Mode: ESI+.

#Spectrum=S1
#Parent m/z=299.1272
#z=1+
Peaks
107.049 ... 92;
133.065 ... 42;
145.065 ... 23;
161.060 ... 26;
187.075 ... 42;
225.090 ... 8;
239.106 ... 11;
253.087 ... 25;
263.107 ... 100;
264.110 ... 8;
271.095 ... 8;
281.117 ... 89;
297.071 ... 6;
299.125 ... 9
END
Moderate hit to Enterolactone, O=C1OCC(Cc2cccc(O)c2)C1Cc1cccc(O)c1; C18H18O4 as [M+H]+. The formula is firmer than the structure. Class: Lignans, neolignans and related compounds > Furanoid lignans. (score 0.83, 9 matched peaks). It comes off at 195 s.
Assigned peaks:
  299.125 = C18H19O4+ precursor
  281.117 = C18H17O3+ (loss of H2O)
  263.107 = C18H15O2+ (loss of 2 H2O)
  239.106 = C16H15O2+ (loss of C2H4O2)
  187.075 = C12H11O2+
  161.060 = C10H9O2+
  145.065 = C10H9O+
  133.065 = C9H9O+
  107.049 = C7H7O+

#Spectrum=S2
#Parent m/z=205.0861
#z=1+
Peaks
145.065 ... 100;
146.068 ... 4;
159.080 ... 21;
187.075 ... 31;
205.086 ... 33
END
Composition C12H13O3+; not identified further. It comes off at 195 s.
Assigned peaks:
  205.086 = C12H13O3+ precursor
  187.075 = C12H11O2+ (loss of H2O)
  159.080 = C11H11O+ (loss of CH2O2)
  145.065 = C10H9O+ (loss of C2H4O2)

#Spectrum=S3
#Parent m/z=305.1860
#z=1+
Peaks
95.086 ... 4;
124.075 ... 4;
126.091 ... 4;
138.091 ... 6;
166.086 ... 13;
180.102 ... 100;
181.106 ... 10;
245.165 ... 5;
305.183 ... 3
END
Composition C17H25N2O3+; not identified further. It comes off at 201 s.
Assigned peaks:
  305.183 = C17H25N2O3+ precursor
  245.165 = C15H21N2O+ (loss of C2H4O2)
  180.102 = C10H14NO2+
  166.086 = C9H12NO2+
  138.091 = C8H12NO+
  124.075 = C7H10NO+

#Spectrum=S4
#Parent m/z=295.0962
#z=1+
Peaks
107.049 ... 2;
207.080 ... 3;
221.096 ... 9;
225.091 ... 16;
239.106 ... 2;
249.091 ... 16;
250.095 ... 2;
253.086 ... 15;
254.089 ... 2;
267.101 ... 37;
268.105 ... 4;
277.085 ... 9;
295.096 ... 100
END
Composition C18H15O4+; not identified further. It comes off at 202 s.
Assigned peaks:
  295.096 = C18H15O4+ precursor
  277.085 = C18H13O3+ (loss of H2O)
  267.101 = C17H15O3+ (loss of CO)
  253.086 = C16H13O3+ (loss of C2H2O)
  249.091 = C17H13O2+ (loss of CH2O2)
  239.106 = C16H15O2+ (loss of C2O2)
  225.091 = C15H13O2+ (loss of C3H2O2)
  221.096 = C16H13O+ (loss of C2H2O3)
  207.080 = C15H11O+ (loss of C3H4O3)
  107.049 = C7H7O+

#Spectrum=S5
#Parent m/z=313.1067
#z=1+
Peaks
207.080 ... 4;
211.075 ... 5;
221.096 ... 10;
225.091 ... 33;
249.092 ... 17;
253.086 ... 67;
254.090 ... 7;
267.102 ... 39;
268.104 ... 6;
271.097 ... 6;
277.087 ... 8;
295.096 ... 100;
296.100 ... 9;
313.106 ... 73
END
Likely formula C18H16O5 ([M+H]+, ion C18H17O5+). It comes off at 203 s.
Assigned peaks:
  313.106 = C18H17O5+ precursor
  295.096 = C18H15O4+ (loss of H2O)
  277.087 = C18H13O3+ (loss of 2 H2O)
  271.097 = C16H15O4+ (loss of C2H2O)
  267.102 = C17H15O3+ (loss of CH2O2)
  253.086 = C16H13O3+ (loss of C2H4O2)
  249.092 = C17H13O2+ (loss of CH2O2 + H2O)
  225.091 = C15H13O2+ (loss of C3H4O3)
  221.096 = C16H13O+ (loss of C2H4O4)
  211.075 = C14H11O2+
  207.080 = C15H11O+

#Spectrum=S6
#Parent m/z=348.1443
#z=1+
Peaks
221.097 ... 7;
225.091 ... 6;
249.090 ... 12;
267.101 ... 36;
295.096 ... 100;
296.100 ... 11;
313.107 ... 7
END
Composition C18H22NO6+; not identified further. It comes off at 204 s.
Assigned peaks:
  313.107 = C18H17O5+ (loss of H2O + NH3)
  295.096 = C18H15O4+ (loss of 2 H2O + NH3)
  267.101 = C17H15O3+ (loss of CH7NO3)
  249.090 = C17H13O2+ (loss of CH9NO4)
  225.091 = C15H13O2+
  221.097 = C16H13O+

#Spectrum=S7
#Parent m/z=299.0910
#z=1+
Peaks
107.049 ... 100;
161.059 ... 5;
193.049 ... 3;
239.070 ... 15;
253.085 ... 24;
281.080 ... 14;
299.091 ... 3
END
Composition C17H15O5+; not identified further. It comes off at 208 s.
Assigned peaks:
  299.091 = C17H15O5+ precursor
  281.080 = C17H13O4+ (loss of H2O)
  253.085 = C16H13O3+ (loss of CH2O2)
  239.070 = C15H11O3+ (loss of C2H4O2)
  161.059 = C10H9O2+
  107.049 = C7H7O+

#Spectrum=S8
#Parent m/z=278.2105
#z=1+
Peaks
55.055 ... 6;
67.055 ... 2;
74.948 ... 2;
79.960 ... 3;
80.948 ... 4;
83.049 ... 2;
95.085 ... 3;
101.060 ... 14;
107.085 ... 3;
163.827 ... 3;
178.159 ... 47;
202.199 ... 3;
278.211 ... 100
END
Composition C17H28NO2+; not identified further. It comes off at 209 s.
Assigned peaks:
  278.211 = C17H28NO2+ precursor
  178.159 = C12H20N+
  107.085 = C8H11+
  101.060 = C5H9O2+
  95.085 = C7H11+
  83.049 = C5H7O+
  67.055 = C5H7+
  55.055 = C4H7+

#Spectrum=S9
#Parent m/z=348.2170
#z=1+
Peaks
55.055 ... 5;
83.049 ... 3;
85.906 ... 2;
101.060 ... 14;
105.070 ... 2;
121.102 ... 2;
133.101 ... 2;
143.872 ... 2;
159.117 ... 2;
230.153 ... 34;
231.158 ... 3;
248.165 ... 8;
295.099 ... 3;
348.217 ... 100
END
Ion formula probably C20H30NO4+. It comes off at 210 s.
Assigned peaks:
  348.217 = C20H30NO4+ precursor
  248.165 = C15H22NO2+
  230.153 = C15H20NO+
  159.117 = C12H15+
  133.101 = C10H13+
  121.102 = C9H13+
  105.070 = C8H9+
  101.060 = C5H9O2+
  83.049 = C5H7O+
  55.055 = C4H7+

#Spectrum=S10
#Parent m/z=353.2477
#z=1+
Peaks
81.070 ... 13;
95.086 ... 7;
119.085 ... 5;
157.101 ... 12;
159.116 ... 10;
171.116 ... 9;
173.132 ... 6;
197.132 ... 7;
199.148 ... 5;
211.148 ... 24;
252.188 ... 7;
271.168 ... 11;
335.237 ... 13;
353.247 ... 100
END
Composition C24H33O2+; not identified further. Likely class: Steroids and steroid derivatives. It comes off at 213 s.
Assigned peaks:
  353.247 = C24H33O2+ precursor
  335.237 = C24H31O+ (loss of H2O)
  271.168 = C18H23O2+ (loss of C6H10)
  252.188 = C19H24+•
  211.148 = C16H19+
  199.148 = C15H19+
  197.132 = C15H17+
  173.132 = C13H17+
  171.116 = C13H15+
  159.116 = C12H15+
  157.101 = C12H13+
  119.085 = C9H11+
  95.086 = C7H11+
  81.070 = C6H9+

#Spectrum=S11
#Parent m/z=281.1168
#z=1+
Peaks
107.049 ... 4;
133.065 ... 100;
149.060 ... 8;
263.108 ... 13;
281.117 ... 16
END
Composition C18H17O3+; not identified further. Likely class: Furanoid lignans. It comes off at 215 s.
Assigned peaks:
  281.117 = C18H17O3+ precursor
  263.108 = C18H15O2+ (loss of H2O)
  149.060 = C9H9O2+
  133.065 = C9H9O+
Possible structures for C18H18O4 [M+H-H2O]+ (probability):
  Enterolactone, O=C1OCC(Cc2cccc(O)c2)C1Cc1cccc(O)c1 0.30
  not listed 0.70

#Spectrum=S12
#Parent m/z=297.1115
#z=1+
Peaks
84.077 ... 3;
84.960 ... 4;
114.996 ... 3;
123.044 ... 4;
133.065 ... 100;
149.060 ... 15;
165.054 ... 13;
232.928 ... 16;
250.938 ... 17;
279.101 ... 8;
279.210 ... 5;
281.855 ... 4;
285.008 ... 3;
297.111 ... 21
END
Composition C18H17O4+; not identified further. It comes off at 216 s.
Assigned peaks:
  297.111 = C18H17O4+ precursor
  279.101 = C18H15O3+ (loss of H2O)
  165.054 = C9H9O3+
  149.060 = C9H9O2+
  133.065 = C9H9O+

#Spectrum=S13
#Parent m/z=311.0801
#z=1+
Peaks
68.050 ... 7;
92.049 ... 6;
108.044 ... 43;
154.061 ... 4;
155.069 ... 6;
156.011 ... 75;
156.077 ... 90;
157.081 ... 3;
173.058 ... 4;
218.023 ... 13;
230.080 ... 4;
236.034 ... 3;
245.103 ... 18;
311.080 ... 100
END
[M+H]+ of Sulfadimethoxine (C12H14N4O4S); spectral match. COc1cc(NS(=O)(=O)c2ccc(N)cc2)nc(OC)n1 Ambiguous: Sulfadoxine (COc1ncnc(NS(=O)(=O)c2ccc(N)cc2)c1OC) fits too. (Benzenoids > Benzene and substituted derivatives). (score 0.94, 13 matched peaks). It comes off at 216 s.
Assigned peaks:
  311.080 = C12H15N4O4S+ precursor
  245.103 = C12H13N4O2+ (loss of H2O2S)
  218.023 = C6H8N3O4S+ (loss of C6H7N)
  156.077 = C6H10N3O2+
  156.011 = C6H6NO2S+
  154.061 = C6H8N3O2+
  108.044 = C6H6NO+
  92.049 = C6H6N+

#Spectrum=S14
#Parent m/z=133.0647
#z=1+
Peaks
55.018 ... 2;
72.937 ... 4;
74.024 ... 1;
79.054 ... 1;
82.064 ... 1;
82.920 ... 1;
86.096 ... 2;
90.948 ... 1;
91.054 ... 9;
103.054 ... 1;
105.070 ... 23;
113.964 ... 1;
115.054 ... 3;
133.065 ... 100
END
Composition C9H9O+; not identified further. It comes off at 219 s.
Assigned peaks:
  133.065 = C9H9O+ precursor
  115.054 = C9H7+ (loss of H2O)
  105.070 = C8H9+ (loss of CO)
  103.054 = C8H7+ (loss of CH2O)
  91.054 = C7H7+ (loss of C2H2O)
  79.054 = C6H7+ (loss of C3H2O)
  55.018 = C3H3O+ (loss of C6H6)

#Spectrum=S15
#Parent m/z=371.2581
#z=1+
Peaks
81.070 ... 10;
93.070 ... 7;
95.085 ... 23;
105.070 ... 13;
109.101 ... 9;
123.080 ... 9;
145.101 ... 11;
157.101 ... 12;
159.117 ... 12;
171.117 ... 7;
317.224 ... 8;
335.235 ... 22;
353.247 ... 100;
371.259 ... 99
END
Likely formula C24H38O5 ([M+H-2H2O]+, ion C24H35O3+). Likely class: Steroids and steroid derivatives. It comes off at 220 s.
Assigned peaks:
  371.259 = C24H35O3+ precursor
  353.247 = C24H33O2+ (loss of H2O)
  171.117 = C13H15+
  159.117 = C12H15+
  157.101 = C12H13+
  145.101 = C11H13+
  123.080 = C8H11O+
  109.101 = C8H13+
  105.070 = C8H9+
  95.085 = C7H11+
  93.070 = C7H9+
  81.070 = C6H9+
Possible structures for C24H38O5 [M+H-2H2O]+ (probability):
  CC(CCC(=O)O)C1CCC2C3C(=CC(O)C12C)C1(C)CCC(O)CC1CC3O 0.12
  CC(CCC(=O)O)C1CCC2C3C(=O)C(O)C4CC(O)CCC4(C)C3CCC12C 0.10
  CC(CCC(=O)O)C1CCC2C3C(O)C=C4CC(O)CCC4(C)C3C(O)CC12C 0.03
  not listed 0.75

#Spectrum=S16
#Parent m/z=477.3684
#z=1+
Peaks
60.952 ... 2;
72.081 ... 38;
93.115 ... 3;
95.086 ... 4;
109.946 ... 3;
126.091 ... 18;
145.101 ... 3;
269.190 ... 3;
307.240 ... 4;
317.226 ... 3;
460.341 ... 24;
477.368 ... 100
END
Composition C28H49N2O4+; not identified further. Likely class: Steroids and steroid derivatives. It comes off at 227 s.
Assigned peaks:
  477.368 = C28H49N2O4+ precursor
  460.341 = C28H46NO4+ (loss of NH3)
  145.101 = C11H13+
  126.091 = C7H12NO+
  95.086 = C7H11+
  72.081 = C4H10N+

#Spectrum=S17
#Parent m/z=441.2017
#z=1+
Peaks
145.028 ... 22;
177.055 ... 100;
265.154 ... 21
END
[M+H]+ of C24H28N2O6. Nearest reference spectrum Diferuloyl putrescine, COc1cc(C=CC(=O)NCCCCNC(=O)C=Cc2ccc(O)c(OC)c2)ccc1O; the fit is partial, so an isomer is as likely. (Benzenoids / Phenols). It comes off at 227 s.
Assigned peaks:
  265.154 = C14H21N2O3+
  177.055 = C10H9O3+
  145.028 = C9H5O2+

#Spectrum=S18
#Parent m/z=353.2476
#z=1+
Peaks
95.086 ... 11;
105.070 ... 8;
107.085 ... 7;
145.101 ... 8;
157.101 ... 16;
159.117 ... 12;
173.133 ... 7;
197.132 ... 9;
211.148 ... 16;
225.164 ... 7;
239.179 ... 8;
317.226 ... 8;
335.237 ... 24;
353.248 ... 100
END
Composition C24H33O2+; not identified further. Likely class: Steroids and steroid derivatives. It comes off at 234 s.
Assigned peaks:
  353.248 = C24H33O2+ precursor
  335.237 = C24H31O+ (loss of H2O)
  317.226 = C24H29+ (loss of 2 H2O)
  239.179 = C18H23+
  225.164 = C17H21+
  211.148 = C16H19+
  197.132 = C15H17+
  173.133 = C13H17+
  159.117 = C12H15+
  157.101 = C12H13+
  145.101 = C11H13+
  107.085 = C8H11+
  105.070 = C8H9+
  95.086 = C7H11+

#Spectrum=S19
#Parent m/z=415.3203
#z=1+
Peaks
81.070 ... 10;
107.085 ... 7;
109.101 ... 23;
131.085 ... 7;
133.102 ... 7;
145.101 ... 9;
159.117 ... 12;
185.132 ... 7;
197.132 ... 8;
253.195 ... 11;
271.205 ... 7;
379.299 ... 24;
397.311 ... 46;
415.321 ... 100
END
Composition C27H43O3+; not identified further. Likely class: Steroids and steroid derivatives. It comes off at 240 s.
Assigned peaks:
  415.321 = C27H43O3+ precursor
  397.311 = C27H41O2+ (loss of H2O)
  379.299 = C27H39O+ (loss of 2 H2O)
  271.205 = C19H27O+
  253.195 = C19H25+
  197.132 = C15H17+
  185.132 = C14H17+
  159.117 = C12H15+
  145.101 = C11H13+
  133.102 = C10H13+
  131.085 = C10H11+
  109.101 = C8H13+
  107.085 = C8H11+
  81.070 = C6H9+

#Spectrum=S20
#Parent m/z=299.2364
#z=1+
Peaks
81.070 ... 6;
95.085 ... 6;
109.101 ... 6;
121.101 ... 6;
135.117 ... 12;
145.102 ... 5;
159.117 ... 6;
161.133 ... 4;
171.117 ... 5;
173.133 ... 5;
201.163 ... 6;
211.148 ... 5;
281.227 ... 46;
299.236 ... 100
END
Composition C21H31O+; not identified further. Likely class: Steroids and steroid derivatives. It comes off at 241 s.
Assigned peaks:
  299.236 = C21H31O+ precursor
  281.227 = C21H29+ (loss of H2O)
  211.148 = C16H19+ (loss of C5H12O)
  201.163 = C15H21+ (loss of C6H10O)
  173.133 = C13H17+
  171.117 = C13H15+
  161.133 = C12H17+
  159.117 = C12H15+
  145.102 = C11H13+
  135.117 = C10H15+
  121.101 = C9H13+
  109.101 = C8H13+
  95.085 = C7H11+
  81.070 = C6H9+

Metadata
Organism or sample type: Rattus norvegicus
Mass spectrometer: Q Exactive
Preparation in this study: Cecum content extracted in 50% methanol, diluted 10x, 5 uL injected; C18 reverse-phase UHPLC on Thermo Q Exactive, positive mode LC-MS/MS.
Material: cecum
Setting: site MI
Extract: 50% MeOH
Method: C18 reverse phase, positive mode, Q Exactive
Study: CMI - SEED - Cecum Metabolomics
